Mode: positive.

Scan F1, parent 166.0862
84.0820|0.062
84.9622|0.134
103.0556|0.042
110.0361|0.091
110.0680|0.023
120.0815|1.000 "C8H10N+ (loss of CH2O2)"
120.9822|0.050
121.0779|0.024
122.0960|0.028
124.0890|0.033
125.0648|0.023
125.9860|0.050
129.1023|0.059
130.0684|0.049
131.0317|0.026
131.0498|0.053 "C9H7O+ (loss of H2O + NH3)"
131.9576|0.025
132.0996|0.039
136.0787|0.021
139.9996|0.026
143.9975|0.046
148.0444|0.043
149.0614|0.096
150.0594|0.057
156.0469|0.021
162.0087|0.030
164.0240|0.031
166.0849|0.709 "precursor"
Which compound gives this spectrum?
Ion formula C9H12NO2+; adduct and structure open. Confidence 1.00. It comes off at 1.5 min.
Chance of each structure: Cinnamic acid, O=C(O)C=Cc1ccccc1 as [M+NH4]+, p=21% | Phenylalanine, NC(Cc1ccccc1)C(=O)O as [M+H]+, p=13% | something else, p=66%

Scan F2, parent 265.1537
86.0967|0.045 "C5H12N+ (loss of C9H9NO3)"
100.0772|0.026
104.0528|0.097
106.0485|0.034
107.0885|0.030
116.0709|0.110 "C5H10NO2+ (loss of C9H11NO)"
117.0704|0.026
118.0865|0.028
120.0534|0.025
120.0814|1.000 "C8H10N+ (loss of C6H11NO3)"
121.0818|0.121
145.0319|0.036
146.0650|0.040
166.0487|0.085 "C8H8NO3+ (loss of C6H13N)"
166.0819|0.052
177.0549|0.038
178.0432|0.035
184.0808|0.027
197.0398|0.041
209.0170|0.032
219.1475|0.051
221.0480|0.028
239.1178|0.025
243.1087|0.032
246.0753|0.023
248.1301|0.085
263.1402|0.133
265.1544|0.698 "precursor"
Annotation?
Likely formula C14H20N2O3 ([M+H]+, ion C14H21N2O3+). Likely class: Carboxylic acids and derivatives. Confidence 0.97. It comes off at 2.0 min.

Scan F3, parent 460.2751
86.0973|0.272 "C5H12N+"
120.0813|0.059 "C8H10N+"
130.0496|0.148 "C5H8NO3+"
131.1174|0.063 "C6H15N2O+"
136.0749|0.047 "C8H10NO+"
147.0757|0.523 "C5H11N2O3+"
173.1276|0.502 "C8H17N2O2+"
175.1271|0.055
187.1053|0.096
200.1031|0.055 "C8H14N3O3+"
201.0496|0.058 "C7H9N2O5+"
201.1220|0.362
202.1266|0.062
203.1067|0.048 "C13H15O2+"
213.1607|0.047
217.1213|0.096 "C14H17O2+"
229.1541|0.132 "C11H21N2O3+"
243.1284|0.053 "C6H19N4O6+"
252.0799|0.045
260.1595|0.702 "C11H22N3O4+"
261.1644|0.080
314.2057|0.236 "C15H28N3O4+ (loss of C5H10N2O3)"
340.1808|0.044 "C11H26N5O7+ (loss of C9H12)"
441.2349|0.059
457.2670|0.057
458.1984|0.088
458.2706|0.128
460.2744|1.000 "precursor"
What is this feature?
Likely formula C20H37N5O7 ([M+H]+, ion C20H38N5O7+). Confidence 0.91. It comes off at 2.3 min.

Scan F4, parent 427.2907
84.0444|0.029
86.0990|0.057
116.0710|0.042 "C5H10NO2+"
136.0737|0.034
159.0907|0.026
181.0936|0.025
185.1627|0.071
186.0815|0.031
211.1444|0.039
213.1222|0.411 "C10H17N2O3+"
213.1605|0.055 "C11H21N2O2+"
214.1292|0.074
215.1387|1.000 "C10H19N2O3+"
216.1410|0.147
229.1547|0.289 "C11H21N2O3+ (loss of C10H18N2O2)"
230.1542|0.023
245.1894|0.030
248.0735|0.027
259.0964|0.047
279.1326|0.027
282.1432|0.040 "C13H20N3O4+ (loss of C8H19NO)"
309.0781|0.027
309.1247|0.025
326.2043|0.032
337.1466|0.027
425.1718|0.047
425.2779|0.224
427.2896|0.189 "precursor"
What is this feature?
Likely formula C21H38N4O5 ([M+H]+, ion C21H39N4O5+). Likely class: Polypeptides. Confidence 0.95. It comes off at 2.6 min.
Chance of each structure for C21H38N4O5 [M+H]+: CC(C)CC(NC(=O)C(N)C(C)C)C(=O)N1CCCC1C(=O)NC(C(=O)O)C(C)C, p=8% | CCC(C)C(NC(=O)C(N)C(C)C)C(=O)N1CCCC1C(=O)NC(C(=O)O)C(C)C (in silico), p=5% | CC(C)CC(N)C(=O)NC(C(=O)N1CCCC1C(=O)NC(C(=O)O)C(C)C)C(C)C (in silico), p=4% | CCC(C)C(N)C(=O)NC(C(=O)N1CCCC1C(=O)NC(C(=O)O)C(C)C)C(C)C (in silico), p=3% | something else, p=80%

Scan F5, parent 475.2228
86.0978|0.030
104.0515|0.015
110.0721|0.023
116.0718|0.075
120.0812|0.019
129.1005|0.022
130.0666|0.017
147.1126|0.022
153.0658|0.019
157.0732|0.016
166.0936|0.016
171.0753|0.105 "C7H11N2O3+"
183.1479|0.037
187.1098|0.016
215.1364|0.016
219.0787|0.099
229.1546|1.000 "C11H21N2O3+"
230.1577|0.093
231.1561|0.019
239.1176|0.018
247.0745|0.033
261.1444|0.018
263.1371|0.045
344.1230|0.023
457.2017|0.018
473.2455|0.038
473.3099|0.019
475.2224|0.159 "precursor"
Best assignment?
Likely formula C20H34N4O7S ([M+H]+, ion C20H35N4O7S+). Confidence 0.95. It comes off at 2.7 min.
Chance of each structure for C20H34N4O7S [M+H]+: CCC(C)C(NC(=O)C1CCCN1C(=O)C(CCSC)NC(=O)C(N)CC(=O)O)C(=O)O (in silico), p=12% | CSCCC(NC(=O)C(N)CC(=O)O)C(=O)N1CCCC1C(=O)NC(CC(C)C)C(=O)O (in silico), p=4% | something else, p=84%

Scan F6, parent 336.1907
86.0985|0.170
120.0808|1.000 "C8H10N+"
121.0980|0.197
132.1025|0.220 "C6H14NO2+"
136.0769|0.133
137.0977|0.157
143.1180|0.283 "C7H15N2O+ (loss of C10H11NO3)"
147.1165|0.213 "C11H15+ (loss of C6H11N3O4)"
156.0768|0.163 "C6H10N3O2+ (loss of C11H16O2)"
159.0812|0.177 "C11H11O+ (loss of C6H15N3O3)"
166.0866|0.240 "C9H12NO2+ (loss of C8H14N2O2)"
171.1137|0.213
177.1016|0.257 "C10H13N2O+ (loss of C7H13NO3)"
192.1343|0.337 "C7H18N3O3+ (loss of C10H8O)"
198.0470|0.140
201.1224|0.137 "C9H17N2O3+ (loss of C8H9NO)"
205.0972|0.333 "C11H13N2O2+ (loss of C6H13NO2)"
207.0991|0.127 "C10H13N3O2+•"
219.1361|0.213 "C12H17N3O+•"
259.1469|0.123
281.1696|0.140
301.1446|0.150
302.1502|0.147 "C16H20N3O3+ (loss of CH6O)"
317.1284|0.123
319.1635|0.260 "C17H23N2O4+ (loss of NH3)"
320.1380|0.127
321.1544|0.140
334.1647|0.180
Identity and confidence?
Ion formula C17H26N3O4+; adduct and structure open. Confidence 0.91. It comes off at 2.9 min.

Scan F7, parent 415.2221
86.0973|0.015
107.0493|0.018 "C7H7O+"
122.0355|0.009
137.0608|0.106
149.0606|0.018
151.0526|0.008
151.0867|0.007
179.0708|0.026 "C10H11O3+"
219.1497|0.009 "C13H19N2O+ (loss of C10H12O4)"
220.1328|0.203 "C13H18NO2+ (loss of C10H13NO3)"
221.1322|0.018 "C17H17+ (loss of C6H14N2O5)"
229.1555|0.009
237.1582|0.168
238.1623|0.041
250.1430|0.152 "C14H20NO3+ (loss of C9H11NO2)"
251.1435|0.012
263.1306|0.007
267.1692|0.178 "C14H23N2O3+ (loss of C9H8O2)"
268.1704|0.032
284.2014|0.010 "C19H26NO+ (loss of C4H5NO4)"
286.1544|0.012
298.1490|0.009
303.1691|0.007
368.1635|0.017
397.2537|0.008
400.2347|0.007
413.2226|0.012
415.2225|1.000 "precursor"
Best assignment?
Likely formula C23H30N2O5 ([M+H]+, ion C23H31N2O5+). Confidence 0.97. It comes off at 3.2 min.
Chance of each structure for C23H30N2O5 [M+H]+: COc1cc(CCC(=O)NCCCCNC(=O)CCc2ccc(O)cc2)ccc1O (in silico), p=20% | something else, p=80%

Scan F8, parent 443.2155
86.0966|0.086 "C5H12N+"
116.0694|0.036
117.0327|0.044 "C8H5O+"
137.0603|0.050 "C8H9O2+"
145.0289|0.318 "C9H5O2+"
146.0292|0.042
149.0556|0.036
159.1136|0.048 "C7H15N2O2+"
176.9106|0.040
177.0540|1.000 "C10H9O3+"
178.0575|0.161
200.1298|0.036
202.0903|0.036
250.1420|0.117
267.1695|0.497 "C14H23N2O3+ (loss of C10H8O3)"
268.1698|0.082 "C18H22NO+ (loss of C6H9NO5)"
269.1877|0.052
283.2093|0.047
305.1870|0.044 "C17H25N2O3+ (loss of C7H6O3)"
322.1304|0.061
353.2481|0.113
369.2392|0.037
372.2683|0.042
387.2528|0.039
425.2221|0.058
441.2067|0.105
441.2430|0.075
443.2167|0.667 "precursor"
Annotation?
Ion formula C24H31N2O6+; adduct and structure open. Confidence 0.98. It comes off at 3.6 min.

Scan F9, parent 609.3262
120.0807|0.131 "C8H10N+"
137.0611|0.111
166.0843|0.143
167.0705|0.114 "C9H11O3+"
177.0551|0.101 "C10H9O3+"
271.1428|0.129 "C16H19N2O2+"
299.1409|0.124 "C20H17N3+•"
331.1608|0.176 "C13H23N4O6+"
343.1674|0.257
344.1752|0.264 "C22H22N3O+"
359.1617|0.630 "C22H21N3O2+•"
360.1642|0.217
438.2009|0.159 "C24H28N3O5+ (loss of C9H17NO2)"
440.2550|0.111 "C25H34N3O4+ (loss of C8H11NO3)"
466.2330|0.653 "C26H32N3O5+ (loss of C7H13NO2)"
467.2388|0.443 "C26H33N3O5+•"
468.2473|0.429 "C26H34N3O5+ (loss of C7H11NO2)"
469.2490|0.099
479.1366|0.201
486.2527|0.098 "C30H34N2O4+•"
591.2395|0.109
591.3159|0.624 "C33H43N4O6+ (loss of H2O)"
592.3271|0.136 "C33H44N4O6+•"
593.3129|0.139
607.1139|0.124
607.2681|0.227
607.3104|0.372
609.3294|1.000 "precursor"
What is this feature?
Likely formula C33H44N4O7 ([M+H]+, ion C33H45N4O7+). Confidence 0.94. It comes off at 3.8 min.

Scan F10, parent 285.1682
85.0272|0.070
86.0989|0.164
106.0765|0.068
115.0613|0.073
128.1092|0.162
136.1197|0.070
145.0260|0.068
151.1181|0.112
164.8012|0.103
165.0914|1.000 "C10H13O2+ (loss of C5H12O3)"
167.0726|0.073
170.0853|0.087
172.0506|0.070
177.1645|0.119 "C13H21+ (loss of C2H4O5)"
180.0908|0.080
183.1011|0.522 "C10H15O3+ (loss of C5H10O2)"
184.1032|0.187
193.1619|0.077
194.0856|0.066
194.1579|0.143
211.0461|0.091
211.0949|0.300
229.1037|0.117
239.1603|0.379
251.1410|0.068
253.1392|0.089
267.1594|0.312 "C15H23O4+ (loss of H2O)"
285.1695|0.304 "precursor"
Best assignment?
Ion formula C15H25O5+; adduct and structure open. Confidence 0.91. It comes off at 3.9 min.

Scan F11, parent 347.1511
95.0880|0.035
99.0496|0.031
119.0346|0.033
123.0806|0.039
137.0573|0.032
137.0975|0.036
149.1270|0.041
155.1073|0.041 "C9H15O2+ (loss of C7H12O4S)"
165.0906|1.000 "C10H13O2+ (loss of C6H14O4S)"
166.0884|0.084
173.1239|0.031
180.1031|0.031
195.1392|0.057
211.0972|0.159
221.1499|0.055
245.0842|0.709 "C11H17O4S+ (loss of C5H10O2)"
247.0773|0.040 "C14H15O2S+ (loss of C2H12O4)"
291.0847|0.060
301.1449|0.665
302.1491|0.172
304.1552|0.033
307.1970|0.034
311.2913|0.035
313.1073|0.050
329.1418|0.070 "C16H25O5S+ (loss of H2O)"
329.2171|0.035
332.1357|0.034
347.1488|0.106 "precursor"
Which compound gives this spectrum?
Ion formula C16H27O6S+; adduct and structure open. This ion alone may not settle the call. Confidence 0.90. It comes off at 4.8 min.

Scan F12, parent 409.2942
119.0858|0.075
131.0863|0.037
133.0997|0.058
135.1153|0.044
145.1010|0.062
147.1153|0.044
159.1176|0.138 "C12H15+"
161.1325|0.082 "C12H17+"
171.1171|0.056
181.1216|0.041
199.1476|0.093 "C15H19+"
207.1373|0.035 "C13H19O2+"
213.1606|0.053
319.2424|0.042 "C24H31+ (loss of H10O5)"
337.2508|0.089 "C24H33O+ (loss of H8O4)"
338.2585|0.035
353.2480|0.110
354.2504|0.036
355.2621|1.000 "C24H35O2+ (loss of 3 H2O)"
356.2653|0.227
357.2689|0.039
371.2559|0.176
372.2614|0.043
373.2733|0.781 "C24H37O3+ (loss of 2 H2O)"
374.2780|0.189
389.2684|0.098
391.2864|0.084
407.2789|0.051
What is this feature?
Level 3: C24H40O5 | [M+H]+ | Muricholic acid or isomer | CC(CCC(=O)O)C1CCC2C3C(O)C(O)C4CC(O)CCC4(C)C3CCC12C Ambiguous: cholic acid (CC(CCC(=O)O)C1CCC2C3C(O)CC4CC(O)CCC4(C)C3CC(O)C12C) fits too. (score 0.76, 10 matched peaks). It comes off at 5.4 min.

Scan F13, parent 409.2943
129.0666|0.121
145.1013|0.083 "C11H13+"
147.1195|0.080
157.0963|0.105
169.1239|0.080
171.1199|0.113
173.1322|0.091 "C13H17+"
175.1486|0.093 "C13H19+"
213.1637|0.101 "C16H21+ (loss of C8H20O5)"
221.1553|0.110
247.1682|0.136 "C16H23O2+ (loss of C8H18O3)"
275.2017|0.080
325.2115|0.075
335.2342|0.089
337.2449|0.077
355.2625|1.000 "C24H35O2+ (loss of 3 H2O)"
356.2621|0.302
372.2620|0.081
373.2728|0.588 "C24H37O3+ (loss of 2 H2O)"
374.2185|0.078
390.2774|0.083
391.2512|0.125
391.2813|0.172
392.2859|0.133
395.2969|0.139
407.1844|0.107
407.2347|0.102
407.2769|0.128
Best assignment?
Ion formula C24H41O5+; adduct and structure open. Confidence 1.00. It comes off at 5.9 min.
Chance of each structure for C24H40O5 [M+H]+: cholic acid, CC(CCC(=O)O)C1CCC2C3C(O)CC4CC(O)CCC4(C)C3CC(O)C12C, p=20% | Muricholic acid, CC(CCC(=O)O)C1CCC2C3C(O)C(O)C4CC(O)CCC4(C)C3CCC12C, p=5% | something else, p=75%

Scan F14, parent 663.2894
133.0587|0.070
155.0104|0.191
161.1330|0.018
229.0490|0.109 "C13H9O4+"
247.0554|0.051
247.1040|0.097
281.0532|0.020
282.2756|0.025
309.0116|0.052
337.2726|1.000
338.2731|0.161
339.2792|0.035
347.1783|0.021
365.2701|0.020
390.1846|0.020
401.0692|0.033
473.2838|0.030
491.2740|0.027
571.2457|0.034
645.2753|0.067 "C29H38FN8O8+ (loss of H2O)"
646.2671|0.024
646.3006|0.023
647.4589|0.019
649.4098|0.028
660.3641|0.021
661.2676|0.027
661.4176|0.039
663.2852|0.160 "precursor"
What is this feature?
Level 4: C29H39FN8O9 | [M+H]+. It comes off at 7.1 min.

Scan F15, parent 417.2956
97.1051|0.044
106.0495|0.333 "C3H8NO3+"
122.0433|0.043
133.0651|0.060 "C9H9O+"
134.0260|0.075
139.1096|0.054
145.0610|0.344 "C5H9N2O3+"
149.1314|0.071 "C11H17+"
163.0739|0.114
174.0598|0.057
179.0357|0.044
210.0760|0.082 "C10H12NO4+"
229.1942|0.048 "C17H25+ (loss of C4H16N2O6)"
237.2212|0.210 "C16H29O+ (loss of C5H12N2O5)"
266.2473|0.064 "C17H32NO+ (loss of C4H9NO5)"
284.2586|0.130 "C17H34NO2+ (loss of C4H7NO4)"
285.2406|0.159
312.2514|1.000 "C18H34NO3+ (loss of C3H7NO3)"
313.2509|0.088
314.2587|0.054
367.2349|0.046
381.2676|0.049
397.3044|0.041
398.3018|0.058
399.2856|0.805 "C21H39N2O5+ (loss of H2O)"
400.2909|0.074
415.3019|0.058
417.2957|0.382 "precursor"
Which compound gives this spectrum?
Likely formula C21H40N2O6 ([M+H]+, ion C21H41N2O6+). Likely class: Carboxylic acids and derivatives. Confidence 0.95. It comes off at 7.2 min.
Chance of each structure for C21H40N2O6 [M+H]+: CCCCCCCCCCCCCC(O)CC(=O)NCC(=O)NC(CO)C(=O)O (in silico), p=20% | CC(C)CCCCCCCCCCC(O)CC(=O)NCC(=O)NC(CO)C(=O)O (in silico), p=4% | something else, p=76%

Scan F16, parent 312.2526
81.0735|0.142
83.0858|0.043 "C6H11+"
97.0700|0.056
97.1022|0.087
124.1110|0.043 "C8H14N+ (loss of C10H20O3)"
125.0158|0.047
125.0984|0.118
139.0341|0.044
142.1604|0.113
152.1412|0.050
170.1151|0.087
177.0041|0.049
182.1230|0.063
190.9465|0.047
211.1389|0.049
239.2442|0.043
247.0862|0.043
247.2408|0.108
266.1282|0.046
267.1687|0.049
269.2474|0.075 "C17H33O2+ (loss of HNCO)"
292.2294|0.046
292.2726|0.070
292.2935|0.063
294.2419|1.000 "C18H32NO2+ (loss of H2O)"
295.2450|0.194
310.2912|0.043
312.2512|0.252 "precursor"
What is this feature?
Ion formula C18H34NO3+; adduct and structure open. Confidence 0.97. It comes off at 7.9 min.

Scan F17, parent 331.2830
83.0845|0.263 "C6H11+"
85.1033|0.363
95.0848|0.313 "C7H11+"
97.1018|0.185 "C7H13+"
99.0789|0.093
110.1055|0.096
120.0816|0.096
123.1194|0.135
131.0588|0.093
131.0885|0.128
141.1284|0.110
180.0833|0.096
183.1345|0.114
204.1457|0.093
207.1233|0.121
239.2357|0.911 "C16H31O+ (loss of C3H8O3)"
240.2444|0.420
250.1860|0.117
257.2491|0.107
301.2092|0.121
307.1618|0.100
311.3145|0.121
312.7053|0.103
313.2000|0.089
313.2334|0.107
313.2740|1.000 "C19H37O3+ (loss of H2O)"
314.2477|0.110
329.2455|0.228
Best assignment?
Ion formula C19H39O4+; adduct and structure open. Confidence 0.99. It comes off at 9.5 min.

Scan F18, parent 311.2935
81.0716|0.072
83.0871|0.091
93.0708|0.037
95.0868|0.067
97.0662|0.053
97.1024|0.101
107.0853|0.041 "C8H11+"
109.1019|0.053 "C8H13+"
111.0809|0.045 "C7H11O+"
111.1171|0.071 "C8H15+"
121.1014|0.115 "C9H13+ (loss of C11H26O2)"
123.1176|0.060 "C9H15+ (loss of C11H24O2)"
125.0964|0.040 "C8H13O+ (loss of C12H26O)"
125.1332|0.049 "C9H17+ (loss of C11H22O2)"
135.1169|0.135 "C10H15+ (loss of C10H24O2)"
139.1123|0.049 "C9H15O+ (loss of C11H24O)"
149.1326|0.099 "C11H17+ (loss of C9H22O2)"
151.1482|0.043 "C11H19+ (loss of C9H20O2)"
163.1478|0.065 "C12H19+ (loss of C8H20O2)"
167.1438|0.030 "C11H19O+ (loss of C9H20O)"
177.1630|0.042
181.1572|0.032
191.1791|0.031
247.2410|0.422 "C18H31+ (loss of C2H8O2)"
248.2447|0.101
265.2517|0.661 "C18H33O+ (loss of C2H6O)"
266.2549|0.128
311.2931|1.000 "precursor"
Which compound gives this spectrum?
Ion formula C20H39O2+; adduct and structure open. Confidence 1.00. It comes off at 10.3 min.

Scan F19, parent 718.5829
142.9382|0.050
184.0724|0.157 "C9H12O4+•"
185.0785|0.054
214.1755|0.037
219.1664|0.042
254.2774|0.047
264.2668|0.099
266.2812|0.064
270.2866|0.043
282.2796|0.122 "C18H36NO+"
284.2915|0.112
300.2893|0.141 "C18H38NO2+"
318.3007|0.047 "C18H40NO3+"
520.5125|0.109
538.5168|0.525 "C34H68NO3+ (loss of C6H12O6)"
539.4628|0.044
539.5189|0.230
556.5266|1.000 "C34H70NO4+ (loss of C6H10O5)"
557.5345|0.398
558.5532|0.043
577.5238|0.049
578.5294|0.048
715.4031|0.059
715.4637|0.074
715.5134|0.069
715.5590|0.081
716.5054|0.041
718.5854|0.114 "precursor"
Best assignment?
Likely formula C40H79NO9 ([M+H]+, ion C40H80NO9+). Likely class: Fatty Acyls. Confidence 0.93. It comes off at 12.1 min.

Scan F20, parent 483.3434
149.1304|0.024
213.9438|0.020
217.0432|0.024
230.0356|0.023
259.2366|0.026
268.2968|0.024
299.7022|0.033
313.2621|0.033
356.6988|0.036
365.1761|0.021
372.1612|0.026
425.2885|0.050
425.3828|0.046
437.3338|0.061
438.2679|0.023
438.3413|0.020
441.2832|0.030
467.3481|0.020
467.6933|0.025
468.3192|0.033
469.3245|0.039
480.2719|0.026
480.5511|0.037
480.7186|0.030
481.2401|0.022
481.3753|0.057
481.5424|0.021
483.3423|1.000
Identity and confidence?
Unassigned. It comes off at 12.1 min.

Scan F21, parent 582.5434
95.0860|0.059 "C7H11+"
149.1309|0.059
164.9181|0.121
165.0962|0.058
183.1374|0.046 "C11H19O2+"
252.2676|0.119 "C17H34N+"
264.1532|0.053
264.2675|1.000 "C18H34N+"
265.2717|0.152
266.2840|0.084 "C18H36N+"
275.1543|0.052
281.2568|0.084
282.2783|0.275 "C18H36NO+"
283.2820|0.054
346.2644|0.064
516.5140|0.051 "C35H66NO+ (loss of CH6O3)"
525.3413|0.046
527.4797|0.054
545.5079|0.068
546.5256|0.091 "C36H68NO2+ (loss of 2 H2O)"
547.4799|0.065
561.4905|0.064
564.5361|0.664 "C36H70NO3+ (loss of H2O)"
565.5410|0.212
579.4537|0.067
579.4886|0.062
580.4440|0.073
580.5098|0.067
Annotation?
Likely formula C36H71NO4 ([M+H]+, ion C36H72NO4+). Confidence 0.93. It comes off at 12.3 min.

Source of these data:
Sample origin: Mus musculus
MS platform: maXis
Run details: material: feces; extract: ethanol-water (9:1); antibiotics: none; treatment: high-fat diet; method: reverse phase C18, ESI positive, maXis Impact HD; time: 5 months; health: NASH driven HCC, TGFbRflox/flox; strain: FVB
Project: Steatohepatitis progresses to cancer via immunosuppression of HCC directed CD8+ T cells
